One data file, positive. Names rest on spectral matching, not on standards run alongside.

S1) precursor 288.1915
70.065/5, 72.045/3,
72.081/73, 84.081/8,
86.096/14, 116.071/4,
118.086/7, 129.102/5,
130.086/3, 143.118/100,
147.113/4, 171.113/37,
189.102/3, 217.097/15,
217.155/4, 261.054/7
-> Ion C13H26N3O4+, likely [M+H]+ of C13H25N3O4; structure open. Estimated probability 0.96. Observed at 52 s.
Peak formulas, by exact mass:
171.113 C8H15N2O2+ (C5H11NO2 lost)
143.118 C7H15N2O+ (C6H11NO3 lost)
129.102 C6H13N2O+ (C7H13NO3 lost)
118.086 C5H12NO2+ (C8H14N2O2 lost)
116.071 C5H10NO2+ (C8H16N2O2 lost)
86.096 C5H12N+
84.081 C5H10N+
72.081 C4H10N+
70.065 C4H8N+
Possible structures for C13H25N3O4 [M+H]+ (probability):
0.35 Ala-Val-Val, CC(N)C(=O)NC(C(=O)NC(C(=O)O)C(C)C)C(C)C
0.04 Val-Ala-Val, CC(NC(=O)C(N)C(C)C)C(=O)NC(C(=O)O)C(C)C
0.61 other

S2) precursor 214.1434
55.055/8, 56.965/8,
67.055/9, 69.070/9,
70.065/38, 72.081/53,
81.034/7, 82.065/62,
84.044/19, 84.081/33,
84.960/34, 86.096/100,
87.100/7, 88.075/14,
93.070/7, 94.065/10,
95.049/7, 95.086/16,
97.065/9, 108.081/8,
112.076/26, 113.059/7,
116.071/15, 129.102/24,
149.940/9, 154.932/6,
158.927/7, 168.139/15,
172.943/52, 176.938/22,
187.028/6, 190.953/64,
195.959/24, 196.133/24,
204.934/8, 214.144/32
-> Composition C11H20NO3+; not identified further. Estimated probability 0.99. Observed at 55 s.
Peak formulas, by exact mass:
214.144 precursor
196.133 C11H18NO2+ (H2O lost)
168.139 C10H18NO+ (CH2O2 lost)
116.071 C5H10NO2+ (C6H10O lost)
113.059 C6H9O2+ (C5H11NO lost)
112.076 C6H10NO+ (C5H10O2 lost)
108.081 C7H10N+ (C4H10O3 lost)
97.065 C6H9O+ (C5H11NO2 lost)
95.086 C7H11+ (C4H9NO3 lost)
95.049 C6H7O+ (C5H13NO2 lost)
94.065 C6H8N+ (C5H12O3 lost)
93.070 C7H9+ (C4H11NO3 lost)
88.075 C4H10NO+ (C7H10O2 lost)
86.096 C5H12N+ (C6H8O3 lost)
84.081 C5H10N+ (C6H10O3 lost)
84.044 C4H6NO+ (C7H14O2 lost)
82.065 C5H8N+ (C6H12O3 lost)
81.034 C5H5O+ (C6H15NO2 lost)
72.081 C4H10N+ (C7H10O3 lost)
70.065 C4H8N+ (C7H12O3 lost)
69.070 C5H9+ (C6H11NO3 lost)
67.055 C5H7+ (C6H13NO3 lost)
55.055 C4H7+ (C7H13NO3 lost)

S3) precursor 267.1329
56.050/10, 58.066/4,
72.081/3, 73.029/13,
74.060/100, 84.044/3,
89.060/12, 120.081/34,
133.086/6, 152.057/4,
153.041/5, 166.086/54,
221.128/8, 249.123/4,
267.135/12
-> H-Thr-Phe-OH, C13H18N2O4, [M+H]+, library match (level 2). SMILES CC(O)C(N)C(=O)NC(Cc1ccccc1)C(=O)O Regioisomers cannot be ruled out by MS2. Observed at 61 s.
Peak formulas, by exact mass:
267.135 precursor
249.123 C13H17N2O3+ (H2O lost)
221.128 C12H17N2O2+ (CH2O2 lost)
166.086 C9H12NO2+ (C4H7NO2 lost)
120.081 C8H10N+ phenylalanine immonium
84.044 C4H6NO+ (C9H13NO3 lost)
74.060 C3H8NO+ (C10H11NO3 lost)
73.029 C3H5O2+ (C10H14N2O2 lost)
72.081 C4H10N+ (C9H9NO4 lost)
58.066 C3H8N+
56.050 C3H6N+

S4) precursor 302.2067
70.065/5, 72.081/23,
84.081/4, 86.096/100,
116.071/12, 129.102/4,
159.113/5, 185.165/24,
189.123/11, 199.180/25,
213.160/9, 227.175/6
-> Ion C14H28N3O4+, likely [M+H]+ of C14H27N3O4; structure open. Estimated probability 1.00. Observed at 61 s.
Peak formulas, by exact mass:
227.175 C12H23N2O2+ (C2H5NO2 lost)
213.160 C11H21N2O2+ (C3H7NO2 lost)
199.180 C11H23N2O+ (C3H5NO3 lost)
189.123 C8H17N2O3+ (C6H11NO lost)
185.165 C10H21N2O+ (C4H7NO3 lost)
159.113 C7H15N2O2+ (C7H13NO2 lost)
116.071 C5H10NO2+ (C9H18N2O2 lost)
86.096 C5H12N+
84.081 C5H10N+
72.081 C4H10N+
70.065 C4H8N+

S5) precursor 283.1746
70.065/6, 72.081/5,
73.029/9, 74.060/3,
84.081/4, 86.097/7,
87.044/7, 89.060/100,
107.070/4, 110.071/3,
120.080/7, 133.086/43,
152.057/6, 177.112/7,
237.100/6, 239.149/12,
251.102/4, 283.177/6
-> Level 3: C12H26O7 | [M+H]+ | Hexaethylene glycol or isomer | OCCOCCOCCOCCOCCOCCO. Compound class: Organic oxygen compounds / Organooxygen compounds. Observed at 62 s.
Peak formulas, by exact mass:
283.177 precursor
239.149 C10H23O6+ (C2H4O lost)
177.112 C8H17O4+ (C4H10O3 lost)
133.086 C6H13O3+ (C6H14O4 lost)
89.060 C4H9O2+ (C8H18O5 lost)
87.044 C4H7O2+ (C8H20O5 lost)

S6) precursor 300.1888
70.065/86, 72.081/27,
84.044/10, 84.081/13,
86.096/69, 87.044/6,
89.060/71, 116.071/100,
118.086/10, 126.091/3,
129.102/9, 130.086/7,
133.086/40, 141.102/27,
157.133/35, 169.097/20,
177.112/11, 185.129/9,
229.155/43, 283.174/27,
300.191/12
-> Ion C14H26N3O4+, likely [M+H]+ of C14H25N3O4; structure open. Likely class: Carboxylic acids and derivatives. Estimated probability 0.96. Observed at 67 s.
Peak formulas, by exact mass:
300.191 precursor
229.155 C11H21N2O3+ (C3H5NO lost)
185.129 C9H17N2O2+ (C5H9NO2 lost)
169.097 C8H13N2O2+ (C6H13NO2 lost)
157.133 C8H17N2O+ (C6H9NO3 lost)
141.102 C7H13N2O+ (C7H13NO3 lost)
130.086 C6H12NO2+ (C8H14N2O2 lost)
129.102 C6H13N2O+ (C8H13NO3 lost)
118.086 C5H12NO2+ (C9H14N2O2 lost)
116.071 C5H10NO2+ (C9H16N2O2 lost)
87.044 C4H7O2+
86.096 C5H12N+
84.081 C5H10N+
84.044 C4H6NO+
72.081 C4H10N+
70.065 C4H8N+
Possible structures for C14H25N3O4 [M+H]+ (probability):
0.50 Ala-Ile-Pro, CCC(C)C(NC(=O)C(C)N)C(=O)N1CCCC1C(=O)O
0.04 Ala-Leu-Pro, CC(C)CC(NC(=O)C(C)N)C(=O)N1CCCC1C(=O)O
0.03 Leu-Ala-Pro, CC(C)CC(N)C(=O)NC(C)C(=O)N1CCCC1C(=O)O
0.43 other

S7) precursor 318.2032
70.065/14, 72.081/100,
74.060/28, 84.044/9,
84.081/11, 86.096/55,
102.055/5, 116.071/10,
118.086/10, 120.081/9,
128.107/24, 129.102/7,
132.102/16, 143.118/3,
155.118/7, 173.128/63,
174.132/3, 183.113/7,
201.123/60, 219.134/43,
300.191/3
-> Ion C14H28N3O5+, likely [M+H]+ of C14H27N3O5; structure open. Estimated probability 1.00. Observed at 69 s.
Peak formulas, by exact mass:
219.134 C9H19N2O4+ (C5H9NO lost)
201.123 C9H17N2O3+ (C5H11NO2 lost)
183.113 C9H15N2O2+ (C5H13NO3 lost)
173.128 C8H17N2O2+ (C6H11NO3 lost)
155.118 C8H15N2O+ (C6H13NO4 lost)
132.102 C6H14NO2+ (C8H14N2O3 lost)
129.102 C6H13N2O+ (C8H15NO4 lost)
128.107 C7H14NO+ (C7H14N2O4 lost)
120.081 C8H10N+ (C6H18N2O5 lost)
118.086 C5H12NO2+
116.071 C5H10NO2+
102.055 C4H8NO2+
86.096 C5H12N+
84.081 C5H10N+
84.044 C4H6NO+
74.060 C3H8NO+
72.081 C4H10N+
70.065 C4H8N+
Possible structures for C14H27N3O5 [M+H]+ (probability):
0.26 Val-Thr-Val, CC(C)C(N)C(=O)NC(C(=O)NC(C(=O)O)C(C)C)C(C)O
0.74 other

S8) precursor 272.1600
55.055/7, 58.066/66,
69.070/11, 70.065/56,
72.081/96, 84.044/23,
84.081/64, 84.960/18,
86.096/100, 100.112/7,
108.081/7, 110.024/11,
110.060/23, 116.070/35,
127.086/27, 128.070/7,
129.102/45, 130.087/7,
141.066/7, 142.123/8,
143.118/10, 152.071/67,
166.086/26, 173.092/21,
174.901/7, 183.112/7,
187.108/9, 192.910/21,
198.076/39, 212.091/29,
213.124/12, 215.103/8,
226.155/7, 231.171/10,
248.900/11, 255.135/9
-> Ion formula probably C12H22N3O4+. Estimated probability 0.70. Observed at 71 s.
Peak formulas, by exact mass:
255.135 C12H19N2O4+ (NH3 lost)
226.155 C11H20N3O2+ (CH2O2 lost)
215.103 C9H15N2O4+ (C3H7N lost)
213.124 C10H17N2O3+ (C2H5NO lost)
212.091 C10H14NO4+ (C2H8N2 lost)
198.076 C9H12NO4+ (C3H10N2 lost)
187.108 C8H15N2O3+ (C4H7NO lost)
183.112 C9H15N2O2+ (C3H7NO2 lost)
173.092 C7H13N2O3+ (C5H9NO lost)
166.086 C9H12NO2+ (C3H10N2O2 lost)
152.071 C8H10NO2+ (C4H12N2O2 lost)
143.118 C7H15N2O+ (C5H7NO3 lost)
142.123 C8H16NO+ (C4H6N2O3 lost)
141.066 C6H9N2O2+ (C6H13NO2 lost)
130.087 C6H12NO2+ (C6H10N2O2 lost)
129.102 C6H13N2O+ (C6H9NO3 lost)
128.070 C6H10NO2+ (C6H12N2O2 lost)
127.086 C6H11N2O+ (C6H11NO3 lost)
116.070 C5H10NO2+ (C7H12N2O2 lost)
110.060 C6H8NO+ (C6H14N2O3 lost)
110.024 C5H4NO2+ (C7H18N2O2 lost)
108.081 C7H10N+ (C5H12N2O4 lost)
100.112 C6H14N+ (C6H8N2O4 lost)
86.096 C5H12N+ (C7H10N2O4 lost)
84.081 C5H10N+ (C7H12N2O4 lost)
84.044 C4H6NO+ (C8H16N2O3 lost)
72.081 C4H10N+
70.065 C4H8N+
69.070 C5H9+
58.066 C3H8N+
55.055 C4H7+

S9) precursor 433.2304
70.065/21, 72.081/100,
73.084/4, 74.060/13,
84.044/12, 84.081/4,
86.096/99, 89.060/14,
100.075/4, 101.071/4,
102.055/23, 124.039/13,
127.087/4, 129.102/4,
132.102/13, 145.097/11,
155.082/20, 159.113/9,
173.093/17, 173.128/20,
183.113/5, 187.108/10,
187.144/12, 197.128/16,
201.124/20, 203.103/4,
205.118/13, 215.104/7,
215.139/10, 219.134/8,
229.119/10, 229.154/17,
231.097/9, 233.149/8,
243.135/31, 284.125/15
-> Ion C18H33N4O8+, likely [M+H]+ of C18H32N4O8; structure open. Likely class: Polypeptides. Estimated probability 0.94. Observed at 76 s.
Peak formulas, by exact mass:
284.125 C12H18N3O5+ (C6H15NO3 lost)
243.135 C11H19N2O4+ (C7H14N2O4 lost)
233.149 C10H21N2O4+
231.097 C9H15N2O5+
229.154 C11H21N2O3+
229.119 C10H17N2O4+
219.134 C9H19N2O4+
215.139 C10H19N2O3+
215.104 C9H15N2O4+
205.118 C8H17N2O4+
203.103 C8H15N2O4+
201.124 C9H17N2O3+
197.128 C10H17N2O2+
187.144 C9H19N2O2+
187.108 C8H15N2O3+
183.113 C9H15N2O2+
173.128 C8H17N2O2+
173.093 C7H13N2O3+
159.113 C7H15N2O2+
155.082 C7H11N2O2+
145.097 C6H13N2O2+
132.102 C6H14NO2+
129.102 C6H13N2O+
124.039 C6H6NO2+
102.055 C4H8NO2+
101.071 C4H9N2O+
100.075 C5H10NO+
89.060 C4H9O2+
86.096 C5H12N+
84.044 C4H6NO+
74.060 C3H8NO+
72.081 C4H10N+
70.065 C4H8N+
Possible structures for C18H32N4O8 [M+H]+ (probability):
0.08 Asp-Leu-Val-Ser, CC(C)CC(NC(=O)C(N)CC(=O)O)C(=O)NC(C(=O)NC(CO)C(=O)O)C(C)C
0.03 CC(C)CC(NC(=O)C(CC(=O)O)NC(=O)C(N)C(C)C)C(=O)NC(CO)C(=O)O (in silico)
0.89 other

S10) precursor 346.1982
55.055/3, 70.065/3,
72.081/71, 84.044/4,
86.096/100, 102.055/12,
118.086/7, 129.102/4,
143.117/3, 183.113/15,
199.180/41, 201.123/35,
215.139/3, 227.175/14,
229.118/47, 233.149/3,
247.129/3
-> Ion C15H28N3O6+, likely [M+H]+ of C15H27N3O6; structure open. Estimated probability 0.98. Observed at 78 s.
Peak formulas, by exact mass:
229.118 C10H17N2O4+ (C5H11NO2 lost)
227.175 C12H23N2O2+ (C3H5NO4 lost)
201.123 C9H17N2O3+ (C6H11NO3 lost)
199.180 C11H23N2O+ (C4H5NO5 lost)
183.113 C9H15N2O2+ (C6H13NO4 lost)
129.102 C6H13N2O+
118.086 C5H12NO2+
102.055 C4H8NO2+
86.096 C5H12N+
84.044 C4H6NO+
72.081 C4H10N+

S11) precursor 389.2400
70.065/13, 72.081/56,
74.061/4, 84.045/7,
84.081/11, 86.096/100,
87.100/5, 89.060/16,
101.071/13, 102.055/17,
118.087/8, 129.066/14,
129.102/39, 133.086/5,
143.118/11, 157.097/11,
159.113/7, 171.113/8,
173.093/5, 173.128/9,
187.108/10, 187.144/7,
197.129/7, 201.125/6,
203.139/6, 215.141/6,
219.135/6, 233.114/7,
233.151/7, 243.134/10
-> Ion C17H33N4O6+, likely [M+H]+ of C17H32N4O6; structure open. Likely class: Polypeptides. Estimated probability 0.93. Observed at 81 s.
Peak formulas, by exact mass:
243.134 C11H19N2O4+ (C6H14N2O2 lost)
233.151 C10H21N2O4+ (C7H12N2O2 lost)
233.114 C9H17N2O5+ (C8H16N2O lost)
219.135 C9H19N2O4+ (C8H14N2O2 lost)
203.139 C9H19N2O3+ (C8H14N2O3 lost)
197.129 C10H17N2O2+ (C7H16N2O4 lost)
187.144 C9H19N2O2+
187.108 C8H15N2O3+
173.128 C8H17N2O2+
171.113 C8H15N2O2+
159.113 C7H15N2O2+
157.097 C7H13N2O2+
143.118 C7H15N2O+
133.086 C6H13O3+
129.102 C6H13N2O+
129.066 C5H9N2O2+
118.087 C5H12NO2+
102.055 C4H8NO2+
101.071 C4H9N2O+
89.060 C4H9O2+
86.096 C5H12N+
84.081 C5H10N+
84.045 C4H6NO+
74.061 C3H8NO+
72.081 C4H10N+
70.065 C4H8N+

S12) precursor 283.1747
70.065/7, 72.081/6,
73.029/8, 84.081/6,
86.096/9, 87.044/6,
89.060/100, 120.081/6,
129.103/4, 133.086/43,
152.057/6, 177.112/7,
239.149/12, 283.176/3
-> [M+H]+ of C12H26O7. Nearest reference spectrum Hexaethylene glycol, OCCOCCOCCOCCOCCOCCO; the fit is partial, so an isomer is as likely. Observed at 85 s.
Peak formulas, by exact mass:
283.176 precursor
239.149 C10H23O6+ (C2H4O lost)
177.112 C8H17O4+ (C4H10O3 lost)
133.086 C6H13O3+ (C6H14O4 lost)
89.060 C4H9O2+ (C8H18O5 lost)
87.044 C4H7O2+ (C8H20O5 lost)

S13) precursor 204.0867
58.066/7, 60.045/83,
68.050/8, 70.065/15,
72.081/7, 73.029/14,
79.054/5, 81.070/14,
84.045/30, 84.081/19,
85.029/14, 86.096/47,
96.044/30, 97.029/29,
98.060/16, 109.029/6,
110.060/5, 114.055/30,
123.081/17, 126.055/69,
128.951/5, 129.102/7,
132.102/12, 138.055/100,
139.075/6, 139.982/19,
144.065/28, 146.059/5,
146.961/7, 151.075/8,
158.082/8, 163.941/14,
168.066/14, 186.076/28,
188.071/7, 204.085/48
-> Composition C8H14NO5+; not identified further. Estimated probability 1.00. Observed at 87 s.
Peak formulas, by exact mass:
204.085 precursor
186.076 C8H12NO4+ (H2O lost)
168.066 C8H10NO3+ (2 H2O lost)
158.082 C7H12NO3+ (CH2O2 lost)
144.065 C6H10NO3+ (C2H4O2 lost)
138.055 C7H8NO2+ (CH6O3 lost)
132.102 C6H14NO2+ (C2O3 lost)
126.055 C6H8NO2+ (C2H6O3 lost)
114.055 C5H8NO2+ (C3H6O3 lost)
110.060 C6H8NO+ (C2H6O4 lost)
109.029 C6H5O2+ (C2H9NO3 lost)
98.060 C5H8NO+ (C3H6O4 lost)
97.029 C5H5O2+ (C3H9NO3 lost)
96.044 C5H6NO+ (C3H8O4 lost)
86.096 C5H12N+ (C3H2O5 lost)
85.029 C4H5O2+ (C4H9NO3 lost)
84.081 C5H10N+ (C3H4O5 lost)
84.045 C4H6NO+ (C4H8O4 lost)
81.070 C6H9+ (C2H5NO5 lost)
79.054 C6H7+ (C2H7NO5 lost)
73.029 C3H5O2+ (C5H9NO3 lost)
72.081 C4H10N+ (C4H4O5 lost)
70.065 C4H8N+ (C4H6O5 lost)
68.050 C4H6N+ (C4H8O5 lost)
60.045 C2H6NO+ (C6H8O4 lost)
58.066 C3H8N+ (C5H6O5 lost)
Possible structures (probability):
0.08 CC1=NC2C(O1)OC(CO)C(O)C2O as [M+H]+
0.06 N-acetylglucosamine, CC(=O)NC1C(O)OC(CO)C(O)C1O as [M+H-H2O]+
0.04 N-Acetyl-glucopyranosylamine, CC(=O)NC1OC(CO)C(O)C(O)C1O as [M+H-H2O]+
0.82 other

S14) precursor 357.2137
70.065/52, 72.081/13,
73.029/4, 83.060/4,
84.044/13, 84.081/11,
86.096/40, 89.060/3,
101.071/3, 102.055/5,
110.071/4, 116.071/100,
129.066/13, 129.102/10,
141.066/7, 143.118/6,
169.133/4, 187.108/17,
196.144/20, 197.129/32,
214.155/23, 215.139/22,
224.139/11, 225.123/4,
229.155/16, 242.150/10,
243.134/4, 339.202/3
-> Ion C16H29N4O5+, likely [M+H]+ of C16H28N4O5; structure open. Likely class: Carboxylic acids and derivatives. Estimated probability 0.99. Observed at 87 s.
Peak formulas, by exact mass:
243.134 C11H19N2O4+ (C5H10N2O lost)
242.150 C11H20N3O3+ (C5H9NO2 lost)
229.155 C11H21N2O3+ (C5H8N2O2 lost)
225.123 C11H17N2O3+ (C5H12N2O2 lost)
224.139 C11H18N3O2+ (C5H11NO3 lost)
215.139 C10H19N2O3+ (C6H10N2O2 lost)
214.155 C10H20N3O2+ (C6H9NO3 lost)
197.129 C10H17N2O2+ (C6H12N2O3 lost)
196.144 C10H18N3O+ (C6H11NO4 lost)
187.108 C8H15N2O3+ (C8H14N2O2 lost)
143.118 C7H15N2O+
141.066 C6H9N2O2+
129.102 C6H13N2O+
129.066 C5H9N2O2+
116.071 C5H10NO2+
110.071 C5H8N3+
102.055 C4H8NO2+
86.096 C5H12N+
84.081 C5H10N+
84.044 C4H6NO+
72.081 C4H10N+
70.065 C4H8N+
Possible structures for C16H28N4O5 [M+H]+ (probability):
0.15 Gln-Ile-Pro, CCC(C)C(NC(=O)C(N)CCC(N)=O)C(=O)N1CCCC1C(=O)O
0.08 Gln-Leu-Pro, CC(C)CC(NC(=O)C(N)CCC(N)=O)C(=O)N1CCCC1C(=O)O
0.77 other

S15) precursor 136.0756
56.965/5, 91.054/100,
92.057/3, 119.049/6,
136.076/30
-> Composition C8H10NO+; not identified further. Likely class: Phenols. May be an in-source fragment. Estimated probability 1.00. Observed at 92 s.
Peak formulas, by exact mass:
136.076 precursor
119.049 C8H7O+ (NH3 lost)
91.054 C7H7+ (CH3NO lost)

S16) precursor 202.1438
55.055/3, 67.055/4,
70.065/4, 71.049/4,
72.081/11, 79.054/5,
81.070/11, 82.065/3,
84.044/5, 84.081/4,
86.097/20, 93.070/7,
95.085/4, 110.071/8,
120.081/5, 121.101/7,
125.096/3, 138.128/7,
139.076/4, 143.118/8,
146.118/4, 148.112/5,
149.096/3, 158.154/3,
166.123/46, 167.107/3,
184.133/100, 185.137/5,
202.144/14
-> Ion C10H20NO3+, likely [M+H]+ of C10H19NO3; structure open. Estimated probability 0.79. Observed at 92 s.
Peak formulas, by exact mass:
202.144 precursor
184.133 C10H18NO2+ (H2O lost)
166.123 C10H16NO+ (2 H2O lost)
148.112 C10H14N+ (3 H2O lost)
146.118 C7H16NO2+ (C3H4O lost)
138.128 C9H16N+ (CH2O2 + H2O lost)
120.081 C8H10N+ (C2H10O3 lost)
93.070 C7H9+ (C3H11NO3 lost)
86.097 C5H12N+ (C5H8O3 lost)
84.044 C4H6NO+ (C6H14O2 lost)
81.070 C6H9+ (C4H11NO3 lost)
79.054 C6H7+ (C4H13NO3 lost)
72.081 C4H10N+ (C6H10O3 lost)
71.049 C4H7O+ (C6H13NO2 lost)
70.065 C4H8N+ (C6H12O3 lost)
67.055 C5H7+ (C5H13NO3 lost)
Possible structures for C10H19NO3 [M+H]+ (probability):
0.10 10-amino-9-oxodecanoic acid, NCC(=O)CCCCCCCC(=O)O
0.90 other

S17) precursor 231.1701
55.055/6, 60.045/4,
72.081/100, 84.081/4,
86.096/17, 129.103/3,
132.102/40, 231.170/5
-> Ion C11H23N2O3+, likely [M+H]+ of C11H22N2O3; structure open. Likely class: Carboxylic acids and derivatives. Estimated probability 0.98. Observed at 95 s.
Peak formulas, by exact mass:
231.170 precursor
132.102 C6H14NO2+ (C5H9NO lost)
86.096 C5H12N+ (C6H11NO3 lost)
72.081 C4H10N+ (C7H13NO3 lost)
55.055 C4H7+ (C7H16N2O3 lost)
Possible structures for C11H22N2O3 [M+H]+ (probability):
0.08 Valylleucine, CC(C)CC(NC(=O)C(N)C(C)C)C(=O)O
0.05 ValylIsoleucine, CCC(C)C(NC(=O)C(N)C(C)C)C(=O)O
0.87 other

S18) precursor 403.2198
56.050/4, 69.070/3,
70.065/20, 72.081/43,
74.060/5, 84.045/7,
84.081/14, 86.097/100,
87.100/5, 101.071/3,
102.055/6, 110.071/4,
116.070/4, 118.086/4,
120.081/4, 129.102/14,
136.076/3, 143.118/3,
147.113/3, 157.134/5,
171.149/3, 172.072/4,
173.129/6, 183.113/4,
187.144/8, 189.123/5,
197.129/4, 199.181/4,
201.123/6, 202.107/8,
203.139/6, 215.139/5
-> Ion C17H31N4O7+, likely [M+H]+ of C17H30N4O7; structure open. Estimated probability 0.93. Observed at 96 s.
Peak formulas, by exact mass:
215.139 C10H19N2O3+ (C7H12N2O4 lost)
203.139 C9H19N2O3+
202.107 C9H16NO4+
201.123 C9H17N2O3+
199.181 C11H23N2O+
197.129 C10H17N2O2+
189.123 C8H17N2O3+
187.144 C9H19N2O2+
173.129 C8H17N2O2+
157.134 C8H17N2O+
129.102 C6H13N2O+
120.081 C8H10N+
102.055 C4H8NO2+
86.097 C5H12N+
84.081 C5H10N+
84.045 C4H6NO+
74.060 C3H8NO+
72.081 C4H10N+
70.065 C4H8N+

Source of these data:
Source given for the study: environmental samples
Mass spectrometer: Q Exactive
Preparation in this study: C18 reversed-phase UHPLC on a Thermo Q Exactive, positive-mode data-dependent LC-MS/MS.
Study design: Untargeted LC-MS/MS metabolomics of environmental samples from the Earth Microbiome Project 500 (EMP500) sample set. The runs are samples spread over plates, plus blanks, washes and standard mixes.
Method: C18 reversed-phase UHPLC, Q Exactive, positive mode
Data set: EMP 500 Metabolomics
Tags: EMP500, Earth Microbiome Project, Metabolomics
